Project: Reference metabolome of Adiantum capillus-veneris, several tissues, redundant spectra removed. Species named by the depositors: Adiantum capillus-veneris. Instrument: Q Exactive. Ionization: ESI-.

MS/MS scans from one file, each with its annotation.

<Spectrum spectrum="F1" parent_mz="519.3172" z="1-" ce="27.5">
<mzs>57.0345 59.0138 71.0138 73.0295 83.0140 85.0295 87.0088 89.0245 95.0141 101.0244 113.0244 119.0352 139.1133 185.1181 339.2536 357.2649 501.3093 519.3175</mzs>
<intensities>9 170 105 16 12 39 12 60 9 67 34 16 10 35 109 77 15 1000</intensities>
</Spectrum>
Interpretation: Ion C26H47O10-, likely [M-H]- of C26H48O10; structure open. Estimated probability 0.98.
Fragment ions: m/z 57.0345 C3H5O-; m/z 59.0138 C2H3O2-; m/z 71.0138 C3H3O2-; m/z 73.0295 C3H5O2-; m/z 83.0140 C4H3O2-; m/z 85.0295 C4H5O2-; m/z 87.0088 C3H3O3-; m/z 89.0245 C3H5O3-; m/z 95.0141 C5H3O2-; m/z 101.0244 C4H5O3-; m/z 113.0244 C5H5O3-; m/z 119.0352 C4H7O4-; m/z 139.1133 C9H15O-; m/z 185.1181 C10H17O3-; m/z 357.2649 C20H37O5-; m/z 501.3093 C26H45O9- loss of H2O; m/z 519.3175 C26H47O10- precursor

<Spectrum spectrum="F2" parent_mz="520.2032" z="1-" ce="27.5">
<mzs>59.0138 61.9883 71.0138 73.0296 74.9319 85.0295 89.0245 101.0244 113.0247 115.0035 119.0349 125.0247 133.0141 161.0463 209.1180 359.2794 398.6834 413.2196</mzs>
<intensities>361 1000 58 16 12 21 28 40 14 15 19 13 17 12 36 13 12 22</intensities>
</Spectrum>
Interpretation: Formula only (level 4): ion C22H34NO13-; adduct uncertain.
Fragment ions: m/z 59.0138 C2H3O2-; m/z 71.0138 C3H3O2-; m/z 101.0244 C4H5O3-

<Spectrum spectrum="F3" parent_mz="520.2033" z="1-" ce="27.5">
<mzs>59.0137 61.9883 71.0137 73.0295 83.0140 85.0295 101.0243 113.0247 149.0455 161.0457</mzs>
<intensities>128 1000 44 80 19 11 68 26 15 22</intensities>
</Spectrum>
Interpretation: Precursor ion composition C22H34NO13-; no structure assigned.
Fragment ions: m/z 59.0137 C2H3O2-; m/z 71.0137 C3H3O2-; m/z 73.0295 C3H5O2-; m/z 101.0243 C4H5O3-

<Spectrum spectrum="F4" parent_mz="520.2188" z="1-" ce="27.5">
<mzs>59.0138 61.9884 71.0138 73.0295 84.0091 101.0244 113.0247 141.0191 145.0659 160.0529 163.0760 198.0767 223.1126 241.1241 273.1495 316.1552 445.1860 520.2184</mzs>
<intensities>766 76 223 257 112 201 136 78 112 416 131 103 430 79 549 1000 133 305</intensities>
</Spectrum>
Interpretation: Ion C26H34NO10-, likely [M-H]- of C26H35NO10; structure open. Estimated probability 0.99.
Fragment ions: m/z 59.0138 C2H3O2-; m/z 71.0138 C3H3O2-; m/z 73.0295 C3H5O2-; m/z 84.0091 C3H2NO2-; m/z 101.0244 C4H5O3-; m/z 113.0247 C5H5O3-; m/z 141.0191 C6H5O4-; m/z 145.0659 C10H9O-; m/z 160.0529 C10H8O2-•; m/z 163.0760 C10H11O2-; m/z 198.0767 C9H12NO4-; m/z 223.1126 C16H15O-; m/z 241.1241 C16H17O2-; m/z 273.1495 C17H21O3-; m/z 316.1552 C18H22NO4-; m/z 520.2184 C26H34NO10- precursor

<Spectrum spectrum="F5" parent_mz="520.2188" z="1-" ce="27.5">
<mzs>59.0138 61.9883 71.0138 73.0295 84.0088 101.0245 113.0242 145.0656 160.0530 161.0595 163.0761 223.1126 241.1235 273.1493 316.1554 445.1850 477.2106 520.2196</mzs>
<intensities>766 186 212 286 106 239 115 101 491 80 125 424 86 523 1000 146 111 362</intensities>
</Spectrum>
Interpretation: Composition C26H34NO10-; not identified further. Estimated probability 0.99.
Fragment ions: m/z 59.0138 C2H3O2-; m/z 71.0138 C3H3O2-; m/z 73.0295 C3H5O2-; m/z 84.0088 C3H2NO2-; m/z 101.0245 C4H5O3-; m/z 113.0242 C5H5O3-; m/z 145.0656 C10H9O-; m/z 160.0530 C10H8O2-•; m/z 163.0761 C10H11O2-; m/z 223.1126 C16H15O-; m/z 241.1235 C16H17O2-; m/z 273.1493 C17H21O3-; m/z 316.1554 C18H22NO4-; m/z 520.2196 C26H34NO10- precursor

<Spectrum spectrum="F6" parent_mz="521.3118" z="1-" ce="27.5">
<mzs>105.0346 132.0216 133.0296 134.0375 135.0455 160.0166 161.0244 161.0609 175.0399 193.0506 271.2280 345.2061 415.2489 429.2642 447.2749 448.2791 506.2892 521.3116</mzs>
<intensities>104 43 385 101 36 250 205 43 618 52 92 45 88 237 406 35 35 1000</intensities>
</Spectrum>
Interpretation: Composition C29H45O8-; not identified further. Class: Cinnamic acids and derivatives. Estimated probability 1.00.
Fragment ions: m/z 105.0346 C7H5O-; m/z 133.0296 C8H5O2-; m/z 134.0375 C8H6O2-•; m/z 135.0455 C8H7O2-; m/z 161.0244 C9H5O3-; m/z 161.0609 C10H9O2-; m/z 175.0399 C10H7O3-; m/z 193.0506 C10H9O4-; m/z 271.2280 C16H31O3-; m/z 415.2489 C25H35O5-; m/z 447.2749 C26H39O6- loss of C3H6O2; m/z 521.3116 C29H45O8- precursor

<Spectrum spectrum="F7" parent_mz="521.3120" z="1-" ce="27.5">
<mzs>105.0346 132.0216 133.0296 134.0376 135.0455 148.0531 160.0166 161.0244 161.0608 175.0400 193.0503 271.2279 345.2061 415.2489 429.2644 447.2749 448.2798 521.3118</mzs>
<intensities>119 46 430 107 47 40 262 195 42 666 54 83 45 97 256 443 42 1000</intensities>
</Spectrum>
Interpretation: Composition C29H45O8-; not identified further. Class: Cinnamic acids and derivatives. Estimated probability 1.00.
Fragment ions: m/z 105.0346 C7H5O-; m/z 133.0296 C8H5O2-; m/z 134.0376 C8H6O2-•; m/z 135.0455 C8H7O2-; m/z 161.0244 C9H5O3-; m/z 161.0608 C10H9O2-; m/z 175.0400 C10H7O3-; m/z 193.0503 C10H9O4-; m/z 271.2279 C16H31O3-; m/z 415.2489 C25H35O5-; m/z 429.2644 C26H37O5- loss of C3H8O3; m/z 447.2749 C26H39O6- loss of C3H6O2; m/z 521.3118 C29H45O8- precursor

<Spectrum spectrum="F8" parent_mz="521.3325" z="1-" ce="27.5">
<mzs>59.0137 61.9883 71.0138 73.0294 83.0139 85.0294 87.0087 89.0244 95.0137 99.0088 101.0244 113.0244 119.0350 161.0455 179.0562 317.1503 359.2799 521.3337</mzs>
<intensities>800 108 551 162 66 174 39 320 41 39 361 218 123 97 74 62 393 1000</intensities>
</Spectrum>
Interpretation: Composition C26H49O10-; not identified further. Estimated probability 0.98.
Fragment ions: m/z 59.0137 C2H3O2-; m/z 71.0138 C3H3O2-; m/z 73.0294 C3H5O2-; m/z 83.0139 C4H3O2-; m/z 85.0294 C4H5O2-; m/z 87.0087 C3H3O3-; m/z 89.0244 C3H5O3-; m/z 95.0137 C5H3O2-; m/z 99.0088 C4H3O3-; m/z 101.0244 C4H5O3-; m/z 113.0244 C5H5O3-; m/z 119.0350 C4H7O4-; m/z 161.0455 C6H9O5-; m/z 179.0562 C6H11O6-; m/z 521.3337 C26H49O10- precursor

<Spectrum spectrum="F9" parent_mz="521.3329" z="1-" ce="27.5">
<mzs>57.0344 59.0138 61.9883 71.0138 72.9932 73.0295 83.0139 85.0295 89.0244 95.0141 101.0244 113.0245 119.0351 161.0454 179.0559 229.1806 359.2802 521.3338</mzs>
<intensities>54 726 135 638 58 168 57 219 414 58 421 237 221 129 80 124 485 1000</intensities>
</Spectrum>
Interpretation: Composition C26H49O10-; not identified further. Estimated probability 0.98.
Fragment ions: m/z 57.0344 C3H5O-; m/z 59.0138 C2H3O2-; m/z 71.0138 C3H3O2-; m/z 72.9932 C2HO3-; m/z 73.0295 C3H5O2-; m/z 83.0139 C4H3O2-; m/z 85.0295 C4H5O2-; m/z 89.0244 C3H5O3-; m/z 95.0141 C5H3O2-; m/z 101.0244 C4H5O3-; m/z 113.0245 C5H5O3-; m/z 119.0351 C4H7O4-; m/z 161.0454 C6H9O5-; m/z 179.0559 C6H11O6-; m/z 229.1806 C13H25O3-; m/z 359.2802 C20H39O5-; m/z 521.3338 C26H49O10- precursor

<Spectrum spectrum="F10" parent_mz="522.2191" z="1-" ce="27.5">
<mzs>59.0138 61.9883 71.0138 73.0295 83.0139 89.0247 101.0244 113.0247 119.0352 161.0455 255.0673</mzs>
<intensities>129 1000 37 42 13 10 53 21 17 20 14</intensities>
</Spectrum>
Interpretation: Precursor ion composition C22H36NO13-; no structure assigned.
Fragment ions: m/z 59.0138 C2H3O2-; m/z 73.0295 C3H5O2-; m/z 101.0244 C4H5O3-

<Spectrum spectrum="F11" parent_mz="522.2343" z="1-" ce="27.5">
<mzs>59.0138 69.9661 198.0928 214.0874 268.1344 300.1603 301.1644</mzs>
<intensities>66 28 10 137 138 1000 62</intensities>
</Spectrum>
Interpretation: Tentative composition C26H36NO10-. Estimated probability 0.74.
Fragment ions: m/z 59.0138 C2H3O2-; m/z 214.0874 C13H12NO2-; m/z 268.1344 C17H18NO2-; m/z 300.1603 C18H22NO3-

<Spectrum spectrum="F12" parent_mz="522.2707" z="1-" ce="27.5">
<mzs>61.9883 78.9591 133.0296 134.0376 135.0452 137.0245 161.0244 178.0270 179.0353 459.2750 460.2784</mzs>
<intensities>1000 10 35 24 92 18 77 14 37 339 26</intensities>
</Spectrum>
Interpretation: Tentative composition C27H40NO9-. Estimated probability 0.58.
Fragment ions: m/z 135.0452 C8H7O2-; m/z 161.0244 C9H5O3-

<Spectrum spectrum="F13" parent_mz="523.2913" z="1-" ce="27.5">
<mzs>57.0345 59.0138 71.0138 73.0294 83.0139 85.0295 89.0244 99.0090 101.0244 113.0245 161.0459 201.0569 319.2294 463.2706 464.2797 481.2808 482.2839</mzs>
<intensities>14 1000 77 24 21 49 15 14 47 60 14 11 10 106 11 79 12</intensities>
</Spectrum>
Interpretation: Composition C28H43O9-; not identified further. Estimated probability 0.99.
Fragment ions: m/z 59.0138 C2H3O2-; m/z 71.0138 C3H3O2-; m/z 85.0295 C4H5O2-; m/z 101.0244 C4H5O3-; m/z 113.0245 C5H5O3-; m/z 463.2706 C26H39O7- loss of C2H4O2; m/z 481.2808 C26H41O8- loss of C2H2O

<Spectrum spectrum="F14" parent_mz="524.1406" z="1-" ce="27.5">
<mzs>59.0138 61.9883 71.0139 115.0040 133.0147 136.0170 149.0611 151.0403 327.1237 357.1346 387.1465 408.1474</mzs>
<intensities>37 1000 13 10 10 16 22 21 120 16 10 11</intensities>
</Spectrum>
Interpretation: Precursor ion composition C23H26NO13-; no structure assigned.
Fragment ions: m/z 327.1237 C19H19O5-

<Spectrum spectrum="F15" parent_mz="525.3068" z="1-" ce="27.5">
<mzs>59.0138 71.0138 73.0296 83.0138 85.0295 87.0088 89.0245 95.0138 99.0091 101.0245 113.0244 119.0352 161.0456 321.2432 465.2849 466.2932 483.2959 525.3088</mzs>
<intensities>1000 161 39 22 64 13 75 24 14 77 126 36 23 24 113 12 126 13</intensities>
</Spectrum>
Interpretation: Composition C28H45O9-; not identified further. Estimated probability 1.00.
Fragment ions: m/z 59.0138 C2H3O2-; m/z 71.0138 C3H3O2-; m/z 85.0295 C4H5O2-; m/z 89.0245 C3H5O3-; m/z 101.0245 C4H5O3-; m/z 113.0244 C5H5O3-; m/z 525.3088 C28H45O9- precursor

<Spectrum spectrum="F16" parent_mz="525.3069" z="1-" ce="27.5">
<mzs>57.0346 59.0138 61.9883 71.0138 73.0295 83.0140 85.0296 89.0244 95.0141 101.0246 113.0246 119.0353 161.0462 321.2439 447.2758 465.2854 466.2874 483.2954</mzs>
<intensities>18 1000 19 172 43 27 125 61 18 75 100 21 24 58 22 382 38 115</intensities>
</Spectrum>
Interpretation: Composition C28H45O9-; not identified further. Estimated probability 1.00.
Fragment ions: m/z 59.0138 C2H3O2-; m/z 71.0138 C3H3O2-; m/z 73.0295 C3H5O2-; m/z 85.0296 C4H5O2-; m/z 89.0244 C3H5O3-; m/z 101.0246 C4H5O3-; m/z 113.0246 C5H5O3-; m/z 321.2439 C20H33O3-

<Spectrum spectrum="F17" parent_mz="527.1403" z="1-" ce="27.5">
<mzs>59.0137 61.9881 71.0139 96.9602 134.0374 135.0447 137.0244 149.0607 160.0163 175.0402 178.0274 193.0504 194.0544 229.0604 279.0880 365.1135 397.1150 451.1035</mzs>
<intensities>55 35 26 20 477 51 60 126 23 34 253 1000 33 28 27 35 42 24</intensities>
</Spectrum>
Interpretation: Composition C23H27O14-; not identified further. Estimated probability 0.95.
Fragment ions: m/z 59.0137 C2H3O2-; m/z 134.0374 C8H6O2-•; m/z 135.0447 C8H7O2-; m/z 137.0244 C7H5O3-; m/z 149.0607 C9H9O2-; m/z 178.0274 C9H6O4-•; m/z 193.0504 C10H9O4-; m/z 397.1150 C18H21O10-

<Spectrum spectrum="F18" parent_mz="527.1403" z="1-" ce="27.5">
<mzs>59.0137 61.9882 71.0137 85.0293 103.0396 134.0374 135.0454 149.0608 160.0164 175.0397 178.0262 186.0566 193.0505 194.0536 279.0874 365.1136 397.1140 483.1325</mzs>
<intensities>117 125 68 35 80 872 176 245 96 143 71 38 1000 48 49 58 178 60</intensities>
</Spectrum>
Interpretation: Composition C23H27O14-; not identified further. Estimated probability 0.95.
Fragment ions: m/z 59.0137 C2H3O2-; m/z 71.0137 C3H3O2-; m/z 103.0396 C4H7O3-; m/z 134.0374 C8H6O2-•; m/z 135.0454 C8H7O2-; m/z 149.0608 C9H9O2-; m/z 175.0397 C10H7O3-; m/z 193.0505 C10H9O4-; m/z 279.0874 C14H15O6-; m/z 397.1140 C18H21O10-

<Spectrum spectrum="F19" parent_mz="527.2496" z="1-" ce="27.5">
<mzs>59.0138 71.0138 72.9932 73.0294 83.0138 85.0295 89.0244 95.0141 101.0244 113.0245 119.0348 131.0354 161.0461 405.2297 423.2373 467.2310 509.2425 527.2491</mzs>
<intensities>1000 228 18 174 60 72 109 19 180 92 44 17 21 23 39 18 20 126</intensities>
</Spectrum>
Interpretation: Ion C26H39O11-, likely [M-H]- of C26H40O11; structure open. Estimated probability 0.86.
Fragment ions: m/z 59.0138 C2H3O2-; m/z 71.0138 C3H3O2-; m/z 73.0294 C3H5O2-; m/z 83.0138 C4H3O2-; m/z 85.0295 C4H5O2-; m/z 89.0244 C3H5O3-; m/z 101.0244 C4H5O3-; m/z 113.0245 C5H5O3-; m/z 119.0348 C4H7O4-; m/z 527.2491 C26H39O11- precursor

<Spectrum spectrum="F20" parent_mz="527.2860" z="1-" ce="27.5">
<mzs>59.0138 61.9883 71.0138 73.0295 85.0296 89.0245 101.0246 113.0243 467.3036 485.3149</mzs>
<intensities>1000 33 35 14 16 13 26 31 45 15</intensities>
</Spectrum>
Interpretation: Level 4: C27H43O10-.
Fragment ions: m/z 59.0138 C2H3O2-
